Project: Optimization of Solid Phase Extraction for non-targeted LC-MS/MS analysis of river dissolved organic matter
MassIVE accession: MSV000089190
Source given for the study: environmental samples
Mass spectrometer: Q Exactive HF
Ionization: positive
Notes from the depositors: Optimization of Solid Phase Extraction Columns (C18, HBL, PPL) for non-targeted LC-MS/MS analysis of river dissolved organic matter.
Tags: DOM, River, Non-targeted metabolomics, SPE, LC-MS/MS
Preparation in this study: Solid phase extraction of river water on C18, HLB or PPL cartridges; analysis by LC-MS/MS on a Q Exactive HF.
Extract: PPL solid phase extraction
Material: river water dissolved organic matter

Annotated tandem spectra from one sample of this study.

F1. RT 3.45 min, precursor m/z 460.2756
246.868	20
161.079	34
133.086	65	C6H13O3+
117.055	126	C5H9O3+
103.039	34
99.044	999	C5H7O2+
89.060	197	C4H9O2+
87.044	30
81.935	21
74.097	308
73.029	155	C3H5O2+
55.019	60	C3H3O+
Ion formula C19H42NO11+; adduct and structure open.

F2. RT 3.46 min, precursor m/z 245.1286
245.130	999	C14H17N2O2+ (precursor)
228.102	58	C14H14NO2+ (loss of NH3)
228.065	88
227.107	99
203.105	90
199.146	75
199.111	165
185.096	137	C13H13O+ (loss of CH4N2O)
185.060	70	C12H9O2+ (loss of C2H8N2)
175.111	77
175.075	92	C11H11O2+ (loss of C3H6N2)
171.116	75	C13H15+ (loss of CH2N2O2)
157.101	138	C12H13+ (loss of C2H4N2O2)
145.102	72	C11H13+
143.085	114	C11H11+
119.085	72	C9H11+
110.096	188	C7H12N+
97.065	81	C6H9O+
86.097	73	C5H12N+
56.050	135	C3H6N+
Ion formula C14H17N2O2+; adduct and structure open.

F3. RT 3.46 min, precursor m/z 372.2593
345.663	29
298.922	143
222.149	116
217.060	65
177.113	66	C8H17O4+
160.113	227	C11H14N+
158.096	29
147.102	38
133.086	526	C6H13O3+
103.076	50	C5H11O2+
103.040	31
89.060	999	C4H9O2+
87.045	58	C4H7O2+
74.097	275
59.050	128	C3H7O+
57.070	31
Ion formula C16H38NO8+; adduct and structure open. Class: Organooxygen compounds.

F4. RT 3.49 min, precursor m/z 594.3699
303.332	35
217.108	92	C10H17O5+
217.082	34
189.113	16
177.112	124	C8H17O4+
145.086	62	C7H13O3+
133.086	615	C6H13O3+
131.071	18
107.070	22
101.060	120	C5H9O2+
99.044	23
89.060	999	C4H9O2+
87.045	121	C4H7O2+
73.065	18
59.050	24
57.034	32
C25H56NO14+; most likely C25H52O14 as [M+NH4]+. No structure assigned. Class: Glycerolipids.
Chance of each structure for C25H52O14 [M+NH4]+: OCCOCCOCCOCCOCCOCCOCC(O)COCCOCCOCCOCCOCCO (in silico): 0.07; OCCOCCOCCOCCOCCOCCOCCOCCOCCOCCOCCOCC(O)CO (in silico): 0.05; COC(O)COCCOCCOCCOCCOCCOCCOCCOCCOCCOCCOCCO: 0.04; OCCOCCOCCOCCOCCOCCOCCOCC(O)COCCOCCOCCOCCO (in silico): 0.03; none of these: 0.81

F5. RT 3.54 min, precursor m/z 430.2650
395.226	28
218.910	70
218.885	36
216.122	77
177.112	65	C8H17O4+
159.065	23
133.086	437	C6H13O3+
131.070	48	C6H11O3+
115.075	28
113.060	357	C6H9O2+
103.039	64	C4H7O3+
89.913	21
89.060	999	C4H9O2+
87.045	314	C4H7O2+
81.070	29
74.097	206
69.034	24
68.897	19
57.071	28
52.987	21
Ion formula C18H40NO10+; adduct and structure open.

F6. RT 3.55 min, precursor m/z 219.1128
219.114	69	C12H15N2O2+ (precursor)
203.143	29
201.128	28
201.090	26
191.106	31
177.128	28
177.091	26
174.092	25
173.132	21
173.097	34
163.112	27
162.091	999	C10H12NO+ (loss of C2H3NO)
161.096	20
159.116	53
159.080	49	C11H11O+ (loss of CH4N2O)
155.084	19
150.816	17
149.096	28
146.063	16
145.101	61	C11H13+ (loss of CH2N2O2)
145.065	52	C10H9O+ (loss of C2H6N2O)
134.096	45	C9H12N+ (loss of C3H3NO2)
133.101	18
131.086	64	C10H11+ (loss of C2H4N2O2)
121.101	21
119.086	539	C9H11+
117.070	124	C9H9+
107.086	38
106.065	217	C7H8N+
105.070	24
103.039	112
93.071	17
91.055	442	C7H7+
88.068	15
81.070	30
59.050	22
Ion formula C12H15N2O2+; adduct and structure open.
Chance of each structure for C12H14N2O2 [M+H]+: Primidone, CCC1(c2ccccc2)C(O)=NCN=C1O: 0.26; none of these: 0.74

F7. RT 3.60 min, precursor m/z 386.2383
315.121	19
305.137	21
280.328	21
280.153	60
266.174	38
235.119	21
222.056	34
207.123	48	C9H19O5+
186.864	16
160.112	221	C11H14N+
151.075	22
147.065	110	C6H11O4+
145.100	20
145.088	22
134.096	28
133.086	94	C6H13O3+
131.071	48	C6H11O3+
121.086	57	C5H13O3+
109.065	21
105.070	17
103.076	17
103.039	999	C4H7O3+
99.044	17
95.050	20
89.060	185	C4H9O2+
87.045	127	C4H7O2+
74.097	199
64.012	17
59.050	165	C3H7O+
57.070	21
Ion formula C16H36NO9+; adduct and structure open.

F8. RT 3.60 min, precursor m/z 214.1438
214.143	73	C11H20NO3+ (precursor)
196.133	199	C11H18NO2+ (loss of H2O)
186.093	12
185.867	12
178.122	25
168.137	16
154.159	14
141.001	16
126.091	999	C7H12NO+ (loss of C4H8O2)
121.048	17
120.044	24
110.068	12
83.086	703	C6H11+
72.081	13
70.992	13
57.070	14
55.055	196	C4H7+
53.039	16
Ion formula C11H20NO3+; adduct and structure open.

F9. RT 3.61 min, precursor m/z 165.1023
165.103	76	C9H13N2O+ (precursor)
147.092	11
147.081	20
141.978	34
137.096	16
137.079	12
123.092	126	C7H11N2+ (loss of C2H2O)
123.081	21
122.084	14
119.086	32
118.963	11
109.102	10
108.068	62
105.070	16
95.086	10
94.065	11
93.058	999	C6H7N+•
92.050	144	C6H6N+ (loss of C3H7NO)
91.055	12
56.050	15
C9H13N2O+; most likely C9H12N2O as [M+H]+. No structure assigned. Class: Benzene and substituted derivatives.
Chance of each structure for C9H12N2O [M+H]+: N-methyl-N'-phenylacetohydrazide, CC(=O)N(C)Nc1ccccc1: 0.48; none of these: 0.52

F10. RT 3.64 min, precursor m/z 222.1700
204.102	64
194.230	46
176.070	96
115.075	581	C6H11O2+
97.065	201	C6H9O+
91.058	63
73.065	999	C4H9O+
69.070	89	C5H9+
57.034	109	C3H5O+
56.050	50
C10H24NO4+; most likely C10H20O4 as [M+NH4]+. No structure assigned.

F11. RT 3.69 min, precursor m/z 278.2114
278.211	835	C17H28NO2+ (precursor)
260.165	23
260.132	24
260.092	20
232.135	28
221.860	21
186.149	383	C10H20NO2+ (loss of C7H8)
159.104	23
120.081	25
119.086	99	C9H11+
91.055	999	C7H7+
89.088	20
74.097	532	C4H12N+
58.066	267	C3H8N+
57.070	48	C4H9+
Ion formula C17H28NO2+; adduct and structure open.
Chance of each structure for C17H28NO2 [M]+: C[N+](C)(CCCCCCCC(=O)O)Cc1ccccc1 (in silico): 0.17; none of these: 0.83

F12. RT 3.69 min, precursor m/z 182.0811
182.081	17	C9H12NO3+ (precursor)
164.106	23
164.071	787	C9H10NO2+ (loss of H2O)
156.998	15
140.071	18
139.982	58
136.076	999	C8H10NO+ (loss of CH2O2)
124.076	101	C7H10NO+ (loss of C2H2O2)
122.060	14
116.966	40
100.112	13
91.055	13
83.086	16
Ion formula C9H12NO3+; adduct and structure open.

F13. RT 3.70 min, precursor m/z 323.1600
306.132	33
287.130	23
279.064	23
263.127	23
243.114	27
218.059	109
217.121	20
217.085	34
208.908	19
201.128	25
189.091	28
185.095	23
182.081	506	C9H12NO3+
175.113	26
175.075	30
173.096	20
164.070	999	C9H10NO2+
161.096	23
160.075	27
159.117	21
159.080	28
149.095	21
143.085	32
137.060	25
136.076	112	C8H10NO+
135.081	26
131.085	34
124.076	331	C7H10NO+
123.081	25
121.065	25
119.086	22
109.065	23
107.085	31
105.070	19
95.086	24
74.097	165	C4H12N+
Best ion formula, uncertain: C16H23N2O5+.

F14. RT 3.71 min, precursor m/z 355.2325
285.008	44
215.142	30
214.220	23
203.107	36
191.069	35
189.090	32
187.133	35
151.111	24
151.097	60	C6H15O4+
133.086	423	C6H13O3+
121.102	32
121.066	28
119.086	26
111.081	34
107.085	34
107.071	80	C4H11O3+
99.081	453	C6H11O+
99.044	38
97.065	28
91.058	50
91.020	25
89.060	999	C4H9O2+
87.045	207	C4H7O2+
83.086	49	C6H11+
83.050	52	C5H7O+
81.070	150	C6H9+
74.097	65
73.048	51
71.050	49	C4H7O+
69.071	53	C5H9+
67.059	22
59.050	47	C3H7O+
57.034	49	C3H5O+
55.077	21
55.055	49	C4H7+
C16H35O8+; most likely C16H34O8 as [M+H]+. No structure assigned. Class: Organooxygen compounds.
Chance of each structure for C16H34O8 [M+H]+: CCC(CO)(COCCOCCO)COCCOCCOCCO (in silico): 0.11; OCCOCCOCCOCCCCOCCOCCOCCO: 0.05; none of these: 0.84

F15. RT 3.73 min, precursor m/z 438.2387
438.239	181	C25H32N3O4+ (precursor)
421.211	53
292.202	430	C16H26N3O2+
275.175	131	C16H23N2O2+
274.192	46	C16H24N3O+
221.128	91	C12H17N2O2+
218.998	81
218.117	53
204.102	832	C12H14NO2+
203.118	61	C12H15N2O+
155.117	30
147.044	999	C9H7O2+
137.068	21
119.049	58	C8H7O+
112.112	30
83.980	17
74.097	261
72.081	264	C4H10N+
66.956	18
57.070	18
Level 3: C25H31N3O4 | [M+H]+ | Dicoumaroyl Spermidine or isomer | O=C(C=Cc1ccc(O)cc1)NCCCCNCCCNC(=O)C=Cc1ccc(O)cc1. Compound class: Benzenoids > Benzene and substituted derivatives.

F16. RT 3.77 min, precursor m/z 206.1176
206.117	999	C12H16NO2+ (precursor)
188.107	380	C12H14NO+ (loss of H2O)
178.087	52	C10H12NO2+ (loss of C2H4)
160.112	75	C11H14N+ (loss of CH2O2)
146.096	152	C10H12N+ (loss of C2H4O2)
143.086	59	C11H11+ (loss of CH5NO2)
134.097	41	C9H12N+ (loss of C3H4O2)
129.070	40	C10H9+ (loss of C2H7NO2)
116.053	87
91.055	458	C7H7+
88.022	33
85.029	43	C4H5O2+
84.044	38	C4H6NO+
81.026	30
76.874	33
67.065	27
57.053	32
56.050	72	C3H6N+
55.018	29	C3H3O+
Ion formula C12H16NO2+; adduct and structure open.

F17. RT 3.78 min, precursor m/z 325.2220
303.341	11
217.829	32
217.803	14
191.127	11
177.090	10
164.069	11
161.095	11
159.116	13
159.081	12
150.077	15
133.086	671	C6H13O3+
129.091	13
119.085	13
109.065	13
107.086	13
107.070	23
105.091	10
103.076	29
95.086	10
93.070	11
89.060	999	C4H9O2+
87.045	64	C4H7O2+
85.065	23
81.070	13
75.100	14
74.097	64
59.050	195	C3H7O+
57.034	30
C15H33O7+; most likely C15H32O7 as [M+H]+. No structure assigned. Class: Organooxygen compounds.
Chance of each structure for C15H32O7 [M+H]+: OCCCOCCCOCCCOCCOCCOCCO (in silico): 0.13; CC(O)COC(C)COC(C)COCCOCCOCCO (in silico): 0.07; none of these: 0.80

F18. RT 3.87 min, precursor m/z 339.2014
224.127	11
215.106	14
212.128	12
196.096	12
177.091	14
163.076	13
161.097	12
159.117	13
147.065	91	C6H11O4+
145.102	12
133.101	15
127.076	139	C7H11O2+
126.091	16
121.101	10
121.065	11
119.086	14
119.071	54	C5H11O3+
117.055	25
109.065	13
107.071	18
103.076	19
103.039	999	C4H7O3+
101.060	17
99.081	11
95.050	11
89.060	80	C4H9O2+
87.045	64	C4H7O2+
83.086	11
83.050	18
75.100	24
74.097	63
71.050	22
69.034	11
59.050	203	C3H7O+
57.034	11
55.055	14
C15H31O8+; most likely C15H30O8 as [M+H]+. No structure assigned.
